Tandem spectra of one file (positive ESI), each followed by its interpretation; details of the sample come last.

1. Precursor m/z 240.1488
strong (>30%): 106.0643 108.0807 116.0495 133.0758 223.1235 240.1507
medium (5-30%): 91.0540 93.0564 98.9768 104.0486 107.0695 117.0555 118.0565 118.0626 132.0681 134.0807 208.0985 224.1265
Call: C15H17N3, seen as [M+H]+. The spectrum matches Ditolylguanidine, Cc1ccccc1N=C(N)Nc1ccccc1C (MSI level 2). Belongs to Benzene and substituted derivatives. Observed at 3.4 min.
Peak assignments: 240.1507 C15H18N3+ precursor; 223.1235 C15H15N2+ (NH3 lost); 133.0758 C8H9N2+ (C7H9N lost); 116.0495 C8H6N+ (C7H12N2 lost); 108.0807 C7H10N+ (C8H8N2 lost); 106.0643 C7H8N+ (C8H10N2 lost); 91.0540 C7H7+ (C8H11N3 lost)

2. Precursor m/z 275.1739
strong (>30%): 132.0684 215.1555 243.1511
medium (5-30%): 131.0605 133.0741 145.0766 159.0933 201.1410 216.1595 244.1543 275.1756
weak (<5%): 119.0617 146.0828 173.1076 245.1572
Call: Ion C16H23N2O2+, likely [M+H]+ of C16H22N2O2; structure open. Confidence 0.97. Observed at 3.9 min.
Peak assignments: 275.1756 C16H23N2O2+ precursor; 243.1511 C15H19N2O+ (CH4O lost); 215.1555 C14H19N2+ (C2H4O2 lost); 201.1410 C13H17N2+ (C3H6O2 lost); 159.0933 C10H11N2+ (C6H12O2 lost); 145.0766 C9H9N2+ (C7H14O2 lost); 131.0605 C8H7N2+ (C8H16O2 lost); 119.0617 C7H7N2+ (C9H16O2 lost)
Chance of each structure for C16H22N2O2 [M+H]+: 22% COC(=O)CCCCCCCc1nc2ccccc2[nH]1 (in silico); 78% none of these

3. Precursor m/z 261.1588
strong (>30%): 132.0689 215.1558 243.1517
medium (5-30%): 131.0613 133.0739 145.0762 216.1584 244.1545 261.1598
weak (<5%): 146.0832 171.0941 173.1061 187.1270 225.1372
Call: Ion C15H21N2O2+, likely [M+H]+ of C15H20N2O2; structure open. Confidence 1.00. Observed at 3.4 min.
Peak assignments: 261.1598 C15H21N2O2+ precursor; 243.1517 C15H19N2O+ (H2O lost); 215.1558 C14H19N2+ (CH2O2 lost); 145.0762 C9H9N2+ (C6H12O2 lost); 131.0613 C8H7N2+ (C7H14O2 lost)
Chance of each structure for C15H20N2O2 [M+H]+: 21% O=C(O)CCCCCCCc1nc2ccccc2[nH]1 (in silico); 79% none of these

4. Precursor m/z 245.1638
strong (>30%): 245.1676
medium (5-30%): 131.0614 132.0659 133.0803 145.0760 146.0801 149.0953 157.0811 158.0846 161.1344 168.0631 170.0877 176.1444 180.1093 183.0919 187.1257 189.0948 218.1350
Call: Unknown. Observed at 3.9 min.

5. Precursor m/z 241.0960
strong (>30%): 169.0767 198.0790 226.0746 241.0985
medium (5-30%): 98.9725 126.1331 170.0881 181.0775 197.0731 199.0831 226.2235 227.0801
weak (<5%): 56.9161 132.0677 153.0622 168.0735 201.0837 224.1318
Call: Ion C14H13N2O2+, likely [M+H]+ of C14H12N2O2; structure open. Confidence 0.96. Observed at 3.2 min.
Peak assignments: 241.0985 C14H13N2O2+ precursor; 197.0731 C12H9N2O+ (C2H4O lost); 181.0775 C12H9N2+ (C2H4O2 lost); 169.0767 C11H9N2+ (C3H4O2 lost)
Chance of each structure for C14H12N2O2 [M+H]+: 22% 2-(1H-benzimidazol-2-yl)-6-methoxyphenol, COc1cccc(-c2nc3ccccc3[nH]2)c1O; 12% 4-(1H-benzimidazol-2-yl)-2-methoxyphenol, COc1cc(-c2nc3ccccc3[nH]2)ccc1O; 66% none of these

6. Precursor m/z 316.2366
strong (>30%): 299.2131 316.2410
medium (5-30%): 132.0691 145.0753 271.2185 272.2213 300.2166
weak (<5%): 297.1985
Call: Ion C19H30N3O+, likely [M+H]+ of C19H29N3O; structure open. Confidence 0.98. Observed at 4.2 min.
Peak assignments: 316.2410 C19H30N3O+ precursor; 299.2131 C19H27N2O+ (NH3 lost); 271.2185 C18H27N2+ (CH3NO lost); 145.0753 C9H9N2+ (C10H21NO lost)
Chance of each structure for C19H29N3O [M+H]+: 21% NC(=O)CCCCCCCCCCCc1nc2ccccc2[nH]1 (in silico); 79% none of these

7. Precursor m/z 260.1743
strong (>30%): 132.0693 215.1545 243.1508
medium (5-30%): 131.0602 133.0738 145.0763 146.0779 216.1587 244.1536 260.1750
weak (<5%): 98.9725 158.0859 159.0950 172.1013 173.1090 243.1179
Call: Ion C15H22N3O+, likely [M+H]+ of C15H21N3O; structure open. Confidence 0.98. Observed at 2.9 min.
Peak assignments: 260.1750 C15H22N3O+ precursor; 243.1508 C15H19N2O+ (NH3 lost); 215.1545 C14H19N2+ (CH3NO lost); 173.1090 C11H13N2+ (C4H9NO lost); 145.0763 C9H9N2+ (C6H13NO lost); 131.0602 C8H7N2+ (C7H15NO lost)
Chance of each structure for C15H21N3O [M+H]+: 18% NC(=O)CCCCCCCc1nc2ccccc2[nH]1 (in silico); 82% none of these

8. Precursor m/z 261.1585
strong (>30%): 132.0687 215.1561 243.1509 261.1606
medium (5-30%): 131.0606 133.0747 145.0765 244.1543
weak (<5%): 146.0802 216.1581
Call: Ion C15H21N2O2+, likely [M+H]+ of C15H20N2O2; structure open. Confidence 1.00. Observed at 3.3 min.
Peak assignments: 261.1606 C15H21N2O2+ precursor; 243.1509 C15H19N2O+ (H2O lost); 215.1561 C14H19N2+ (CH2O2 lost); 145.0765 C9H9N2+ (C6H12O2 lost); 131.0606 C8H7N2+ (C7H14O2 lost)
Chance of each structure for C15H20N2O2 [M+H]+: 21% O=C(O)CCCCCCCc1nc2ccccc2[nH]1 (in silico); 79% none of these

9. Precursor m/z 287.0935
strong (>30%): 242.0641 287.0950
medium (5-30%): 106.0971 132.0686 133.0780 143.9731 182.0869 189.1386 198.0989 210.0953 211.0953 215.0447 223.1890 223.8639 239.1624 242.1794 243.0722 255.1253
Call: No annotation. Observed at 3.3 min.

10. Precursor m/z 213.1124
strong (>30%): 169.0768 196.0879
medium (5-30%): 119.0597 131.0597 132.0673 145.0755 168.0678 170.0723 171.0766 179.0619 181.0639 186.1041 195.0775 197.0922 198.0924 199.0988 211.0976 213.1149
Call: Ion C12H13N4+, likely [M+H]+ of C12H12N4; structure open. Confidence 0.99. Observed at 0.4 min.
Peak assignments: 213.1149 C12H13N4+ precursor; 199.0988 C11H11N4+ (CH2 lost); 196.0879 C12H10N3+ (NH3 lost); 186.1041 C11H12N3+ (HCN lost); 170.0723 C10H8N3+ (C2H5N lost); 169.0768 C11H9N2+ (CH4N2 lost); 145.0755 C9H9N2+ (C3H4N2 lost); 131.0597 C8H7N2+ (C4H6N2 lost); 119.0597 C7H7N2+ (C5H6N2 lost)
Chance of each structure for C12H12N4 [M+H]+: 7% NC1=CC=C2C(N)=CC=C3C(N)=CC=C1N23; 4% NC1=CC2=CC(N)=CC3=CC(N)=CC(=C1)N23; 89% none of these

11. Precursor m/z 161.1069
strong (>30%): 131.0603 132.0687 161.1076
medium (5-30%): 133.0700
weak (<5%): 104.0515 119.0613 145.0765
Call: Ion C10H13N2+, likely [M+H]+ of C10H12N2; structure open. Confidence 0.91. Observed at 1.6 min.
Peak assignments: 161.1076 C10H13N2+ precursor; 131.0603 C8H7N2+ (C2H6 lost)
Chance of each structure for C10H12N2 [M+H]+: 24% 2-propyl-1H-benzimidazole, CCCc1nc2ccccc2[nH]1; 76% none of these

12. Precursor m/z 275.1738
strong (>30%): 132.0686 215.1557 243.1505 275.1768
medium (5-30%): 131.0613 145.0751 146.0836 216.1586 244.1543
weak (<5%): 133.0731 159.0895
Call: Ion C16H23N2O2+, likely [M+H]+ of C16H22N2O2; structure open. Confidence 0.99. Observed at 3.8 min.
Peak assignments: 275.1768 C16H23N2O2+ precursor; 243.1505 C15H19N2O+ (CH4O lost); 215.1557 C14H19N2+ (C2H4O2 lost); 145.0751 C9H9N2+ (C7H14O2 lost); 131.0613 C8H7N2+ (C8H16O2 lost)
Chance of each structure for C16H22N2O2 [M+H]+: 22% COC(=O)CCCCCCCc1nc2ccccc2[nH]1 (in silico); 78% none of these

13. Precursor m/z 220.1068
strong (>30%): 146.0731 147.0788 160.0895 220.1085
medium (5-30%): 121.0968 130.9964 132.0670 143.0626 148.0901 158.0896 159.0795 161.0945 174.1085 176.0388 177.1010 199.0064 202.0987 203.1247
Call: Ion C11H14N3O2+, likely [M+H]+ of C11H13N3O2; structure open. Confidence 0.80. Observed at 0.6 min.
Peak assignments: 220.1085 C11H14N3O2+ precursor; 202.0987 C11H12N3O+ (H2O lost); 177.1010 C10H13N2O+ (HNCO lost)

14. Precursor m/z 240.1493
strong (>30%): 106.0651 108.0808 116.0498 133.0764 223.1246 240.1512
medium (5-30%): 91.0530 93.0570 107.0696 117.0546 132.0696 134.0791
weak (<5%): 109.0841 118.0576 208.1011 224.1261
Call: [M+H]+ of Ditolylguanidine (C15H17N3); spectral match. Cc1ccccc1N=C(N)Nc1ccccc1C. (Benzenoids > Benzene and substituted derivatives). Observed at 3.4 min.
Peak assignments: 240.1512 C15H18N3+ precursor; 223.1246 C15H15N2+ (NH3 lost); 133.0764 C8H9N2+ (C7H9N lost); 116.0498 C8H6N+ (C7H12N2 lost); 108.0808 C7H10N+ (C8H8N2 lost); 106.0651 C7H8N+ (C8H10N2 lost); 91.0530 C7H7+ (C8H11N3 lost)

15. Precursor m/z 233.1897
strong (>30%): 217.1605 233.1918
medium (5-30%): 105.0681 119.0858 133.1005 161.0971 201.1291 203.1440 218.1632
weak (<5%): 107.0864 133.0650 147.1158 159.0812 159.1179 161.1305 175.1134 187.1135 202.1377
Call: Ion formula C16H25O+; adduct and structure open. Confidence 0.99. Observed at 4.5 min.
Peak assignments: 233.1918 C16H25O+ precursor; 217.1605 C15H21O+ (CH4 lost); 203.1440 C14H19O+ (C2H6 lost); 175.1134 C12H15O+ (C4H10 lost); 161.0971 C11H13O+ (C5H12 lost); 159.1179 C12H15+ (C4H10O lost); 133.1005 C10H13+ (C6H12O lost); 133.0650 C9H9O+ (C7H16 lost); 119.0858 C9H11+ (C7H14O lost); 105.0681 C8H9+ (C8H16O lost)

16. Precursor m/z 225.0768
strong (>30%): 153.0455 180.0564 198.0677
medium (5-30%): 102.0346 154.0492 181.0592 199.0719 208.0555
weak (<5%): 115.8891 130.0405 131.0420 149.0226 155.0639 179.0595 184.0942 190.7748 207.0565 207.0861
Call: Ion C12H9N4O+, likely [M+H]+ of C12H8N4O; structure open. Confidence 0.97. Observed at 3.9 min.
Peak assignments: 198.0677 C11H8N3O+ (HCN lost); 180.0564 C11H6N3+ (CH3NO lost); 130.0405 C7H4N3+ (C5H5NO lost); 102.0346 C7H4N+ (C5H5N3O lost)

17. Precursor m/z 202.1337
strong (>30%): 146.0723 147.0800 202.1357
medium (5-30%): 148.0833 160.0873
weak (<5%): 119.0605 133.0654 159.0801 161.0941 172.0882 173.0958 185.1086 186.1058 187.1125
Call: Ion C12H16N3+, likely [M+H]+ of C12H15N3; structure open. Confidence 0.94. Observed at 2.7 min.
Peak assignments: 202.1357 C12H16N3+ precursor; 160.0873 C9H10N3+ (C3H6 lost); 146.0723 C8H8N3+ (C4H8 lost)
Chance of each structure for C12H15N3 [M+H]+: 24% 7,8,9,10-tetrahydro-6H-azepino[1,2-a]benzimidazol-4-amine, Nc1cccc2c1nc1n2CCCCC1; 22% 7,8,9,10-tetrahydro-6H-azepino[1,2-a]benzimidazol-3-amine, Nc1ccc2c(c1)nc1n2CCCCC1; 3% Nc1ccc2nc3n(c2c1)CCCCC3 (in silico); 51% none of these

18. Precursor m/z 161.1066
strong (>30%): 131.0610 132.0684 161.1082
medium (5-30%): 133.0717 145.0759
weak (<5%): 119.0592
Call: Ion C10H13N2+, likely [M+H]+ of C10H12N2; structure open. Confidence 0.91. Observed at 1.6 min.
Peak assignments: 161.1082 C10H13N2+ precursor; 145.0759 C9H9N2+ (CH4 lost); 131.0610 C8H7N2+ (C2H6 lost); 119.0592 C7H7N2+ (C3H6 lost)
Chance of each structure for C10H12N2 [M+H]+: 24% 2-propyl-1H-benzimidazole, CCCc1nc2ccccc2[nH]1; 76% none of these

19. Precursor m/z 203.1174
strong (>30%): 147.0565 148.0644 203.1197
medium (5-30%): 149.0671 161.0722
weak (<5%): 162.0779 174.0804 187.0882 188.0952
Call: Ion C12H15N2O+, likely [M+H]+ of C12H14N2O; structure open. Likely class: Benzimidazoles. Confidence 0.91. Observed at 3.7 min.
Peak assignments: 203.1197 C12H15N2O+ precursor; 187.0882 C11H11N2O+ (CH4 lost); 161.0722 C9H9N2O+ (C3H6 lost); 147.0565 C8H7N2O+ (C4H8 lost)

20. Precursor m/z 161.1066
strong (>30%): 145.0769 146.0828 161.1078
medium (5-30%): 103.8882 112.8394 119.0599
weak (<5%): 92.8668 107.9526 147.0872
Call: Ion C10H13N2+, likely [M+H]+ of C10H12N2; structure open. Confidence 0.95. Observed at 1.3 min.
Peak assignments: 161.1078 C10H13N2+ precursor; 145.0769 C9H9N2+ (CH4 lost); 119.0599 C7H7N2+ (C3H6 lost)

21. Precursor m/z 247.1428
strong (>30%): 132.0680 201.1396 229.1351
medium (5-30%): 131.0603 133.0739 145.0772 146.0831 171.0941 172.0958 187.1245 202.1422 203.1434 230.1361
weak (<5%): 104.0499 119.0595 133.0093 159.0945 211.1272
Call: Ion formula C14H19N2O2+; adduct and structure open. Likely class: Benzimidazoles. Confidence 1.00. Observed at 3.0 min.
Peak assignments: 229.1351 C14H17N2O+ (H2O lost); 201.1396 C13H17N2+ (CH2O2 lost); 187.1245 C12H15N2+ (C2H4O2 lost); 145.0772 C9H9N2+ (C5H10O2 lost); 131.0603 C8H7N2+ (C6H12O2 lost); 119.0595 C7H7N2+ (C7H12O2 lost); 104.0499 C7H6N+ (C7H13NO2 lost)

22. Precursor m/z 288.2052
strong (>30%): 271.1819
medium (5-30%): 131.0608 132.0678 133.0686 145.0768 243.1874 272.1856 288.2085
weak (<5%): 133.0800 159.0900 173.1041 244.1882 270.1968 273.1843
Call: Ion C17H26N3O+, likely [M+H]+ of C17H25N3O; structure open. Confidence 0.96. Observed at 3.6 min.
Peak assignments: 288.2085 C17H26N3O+ precursor; 271.1819 C17H23N2O+ (NH3 lost); 243.1874 C16H23N2+ (CH3NO lost); 159.0900 C10H11N2+ (C7H15NO lost); 145.0768 C9H9N2+ (C8H17NO lost); 131.0608 C8H7N2+ (C9H19NO lost)
Chance of each structure for C17H25N3O [M+H]+: 14% NC(=O)CCCCCCCCCc1nc2ccccc2[nH]1 (in silico); 86% none of these

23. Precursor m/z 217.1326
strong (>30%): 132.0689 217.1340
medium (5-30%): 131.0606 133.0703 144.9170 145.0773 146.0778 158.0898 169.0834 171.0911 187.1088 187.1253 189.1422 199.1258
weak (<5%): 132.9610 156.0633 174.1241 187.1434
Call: Ion C13H17N2O+, likely [M+H]+ of C13H16N2O; structure open. Confidence 0.95. Observed at 1.5 min.
Peak assignments: 217.1340 C13H17N2O+ precursor; 171.0911 C11H11N2+ (C2H6O lost); 145.0773 C9H9N2+ (C4H8O lost); 131.0606 C8H7N2+ (C5H10O lost)

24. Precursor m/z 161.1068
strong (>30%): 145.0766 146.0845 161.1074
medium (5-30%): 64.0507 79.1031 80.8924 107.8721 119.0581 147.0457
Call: Ion C10H13N2+, likely [M+H]+ of C10H12N2; structure open. Confidence 0.94. Observed at 1.3 min.
Peak assignments: 161.1074 C10H13N2+ precursor; 145.0766 C9H9N2+ (CH4 lost)

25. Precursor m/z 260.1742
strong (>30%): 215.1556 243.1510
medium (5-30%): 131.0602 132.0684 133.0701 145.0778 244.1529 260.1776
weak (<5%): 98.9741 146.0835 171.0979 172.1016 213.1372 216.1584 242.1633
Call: Ion C15H22N3O+, likely [M+H]+ of C15H21N3O; structure open. Confidence 0.98. Observed at 2.9 min.
Peak assignments: 260.1776 C15H22N3O+ precursor; 243.1510 C15H19N2O+ (NH3 lost); 215.1556 C14H19N2+ (CH3NO lost); 145.0778 C9H9N2+ (C6H13NO lost); 131.0602 C8H7N2+ (C7H15NO lost)
Chance of each structure for C15H21N3O [M+H]+: 18% NC(=O)CCCCCCCc1nc2ccccc2[nH]1 (in silico); 82% none of these

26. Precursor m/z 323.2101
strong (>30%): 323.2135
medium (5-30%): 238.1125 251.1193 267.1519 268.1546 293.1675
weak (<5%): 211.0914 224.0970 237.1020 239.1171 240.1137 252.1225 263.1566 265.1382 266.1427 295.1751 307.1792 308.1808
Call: Ion C21H27N2O+, likely [M+H]+ of C21H26N2O; structure open. Confidence 0.96. Observed at 5.3 min.
Peak assignments: 323.2135 C21H27N2O+ precursor; 307.1792 C20H23N2O+ (CH4 lost); 293.1675 C19H21N2O+ (C2H6 lost); 267.1519 C17H19N2O+ (C4H8 lost); 263.1566 C18H19N2+ (C3H8O lost); 251.1193 C16H15N2O+ (C5H12 lost); 237.1020 C15H13N2O+ (C6H14 lost)
Chance of each structure for C21H26N2O [M+H]+: 48% 4-(1H-benzimidazol-2-yl)-2,6-ditert-butylphenol, CC(C)(C)c1cc(-c2nc3ccccc3[nH]2)cc(C(C)(C)C)c1O; 4% 2-(1H-benzimidazol-2-yl)-4,6-ditert-butylphenol, CC(C)(C)c1cc(-c2nc3ccccc3[nH]2)c(O)c(C(C)(C)C)c1; 48% none of these

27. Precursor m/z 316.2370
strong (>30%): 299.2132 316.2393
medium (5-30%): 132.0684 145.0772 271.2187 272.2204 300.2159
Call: Ion C19H30N3O+, likely [M+H]+ of C19H29N3O; structure open. Confidence 0.98. Observed at 4.1 min.
Peak assignments: 316.2393 C19H30N3O+ precursor; 299.2132 C19H27N2O+ (NH3 lost); 271.2187 C18H27N2+ (CH3NO lost); 145.0772 C9H9N2+ (C10H21NO lost)
Chance of each structure for C19H29N3O [M+H]+: 21% NC(=O)CCCCCCCCCCCc1nc2ccccc2[nH]1 (in silico); 79% none of these

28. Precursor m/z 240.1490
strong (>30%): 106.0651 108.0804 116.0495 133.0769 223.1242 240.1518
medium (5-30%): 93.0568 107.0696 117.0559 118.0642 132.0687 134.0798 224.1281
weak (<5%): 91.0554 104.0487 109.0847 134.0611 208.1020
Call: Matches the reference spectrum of Ditolylguanidine. Formula C15H17N3, ion [M+H]+, structure Cc1ccccc1N=C(N)Nc1ccccc1C. Class: Benzenoids / Benzene and substituted derivatives. Observed at 3.4 min.
Peak assignments: 240.1518 C15H18N3+ precursor; 223.1242 C15H15N2+ (NH3 lost); 133.0769 C8H9N2+ (C7H9N lost); 118.0642 C8H8N+ (C7H10N2 lost); 116.0495 C8H6N+ (C7H12N2 lost); 108.0804 C7H10N+ (C8H8N2 lost); 106.0651 C7H8N+ (C8H10N2 lost); 91.0554 C7H7+ (C8H11N3 lost)

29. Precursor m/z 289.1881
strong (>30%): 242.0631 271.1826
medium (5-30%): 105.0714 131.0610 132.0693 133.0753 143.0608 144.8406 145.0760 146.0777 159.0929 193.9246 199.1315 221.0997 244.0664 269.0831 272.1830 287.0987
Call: No annotation. Observed at 3.4 min.

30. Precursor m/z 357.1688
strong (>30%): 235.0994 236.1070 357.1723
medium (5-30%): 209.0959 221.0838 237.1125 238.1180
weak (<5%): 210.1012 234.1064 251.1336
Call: Not annotated. Observed at 3.9 min.

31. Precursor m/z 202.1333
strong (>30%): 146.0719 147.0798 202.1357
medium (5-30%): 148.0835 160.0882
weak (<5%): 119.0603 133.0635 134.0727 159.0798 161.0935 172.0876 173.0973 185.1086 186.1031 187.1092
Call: Ion C12H16N3+, likely [M+H]+ of C12H15N3; structure open. Confidence 0.94. Observed at 2.6 min.
Peak assignments: 202.1357 C12H16N3+ precursor; 186.1031 C11H12N3+ (CH4 lost); 185.1086 C12H13N2+ (NH3 lost); 160.0882 C9H10N3+ (C3H6 lost); 146.0719 C8H8N3+ (C4H8 lost); 119.0603 C7H7N2+ (C5H9N lost)
Chance of each structure for C12H15N3 [M+H]+: 24% 7,8,9,10-tetrahydro-6H-azepino[1,2-a]benzimidazol-4-amine, Nc1cccc2c1nc1n2CCCCC1; 22% 7,8,9,10-tetrahydro-6H-azepino[1,2-a]benzimidazol-3-amine, Nc1ccc2c(c1)nc1n2CCCCC1; 3% Nc1ccc2nc3n(c2c1)CCCCC3 (in silico); 51% none of these

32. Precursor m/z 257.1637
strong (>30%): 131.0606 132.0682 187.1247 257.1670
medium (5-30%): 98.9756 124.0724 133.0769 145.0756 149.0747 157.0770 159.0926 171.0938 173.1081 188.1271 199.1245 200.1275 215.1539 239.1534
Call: Ion formula C16H21N2O+; adduct and structure open. Likely class: Benzimidazoles. Confidence 1.00. Observed at 3.2 min.
Peak assignments: 257.1670 C16H21N2O+ precursor; 239.1534 C16H19N2+ (H2O lost); 215.1539 C14H19N2+ (C2H2O lost); 199.1245 C13H15N2+ (C3H6O lost); 187.1247 C12H15N2+ (C4H6O lost); 173.1081 C11H13N2+ (C5H8O lost); 159.0926 C10H11N2+ (C6H10O lost); 157.0770 C10H9N2+ (C6H12O lost); 145.0756 C9H9N2+ (C7H12O lost); 133.0769 C8H9N2+ (C8H12O lost); 131.0606 C8H7N2+ (C8H14O lost)

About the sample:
Mass spectrometer: impact
Study design: Marine sea surface water and sea spray aerosol samples were collected over a period of weeks in a mesocosm-type study (CAICE). Surface water was extracted on C18 or carbon (CARB) solid-phase filters and compared with aerosol samples by LC-MS.
Method: injection 20 uL
Extract: carbon solid-phase filter
Material: sea surface water
Title: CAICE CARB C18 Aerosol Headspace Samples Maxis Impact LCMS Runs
Tags: CAICE
